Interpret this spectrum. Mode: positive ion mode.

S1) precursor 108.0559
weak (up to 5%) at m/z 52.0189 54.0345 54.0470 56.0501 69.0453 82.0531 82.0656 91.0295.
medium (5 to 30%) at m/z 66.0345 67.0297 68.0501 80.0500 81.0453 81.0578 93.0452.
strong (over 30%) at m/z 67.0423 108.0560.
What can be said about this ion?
Likely formula C5H5N3 ([M+H]+, ion C5H6N3+). Observed at 1217 s.
Peak formulas, by exact mass: 108.0560 C5H6N3+ (precursor); 81.0453 C4H5N2+ loss of HCN; 68.0501 C4H6N+ loss of CN2; 67.0297 C3H3N2+ loss of C2H3N; 66.0345 C4H4N+ loss of CH2N2; 54.0345 C3H4N+ loss of C2H2N2
Possible structures for C5H5N3 [M+H]+ (probability): 1,4-diazepin-5-imine, N=c1ccnccn1, p=0.19; none of these, p=0.81

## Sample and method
Source: Arabidopsis thaliana
Mass spectrometer: Q Exactive
Sample: genotype: wild type (Col); time: 0 h after wounding; treatment: wounding; setting: ambient light; method: C18 reverse phase, positive ESI, Q Exactive; material: leaves; extract: methanol-water (1:1)
Dataset: Athaliana WT mutant 0-6h positive mode
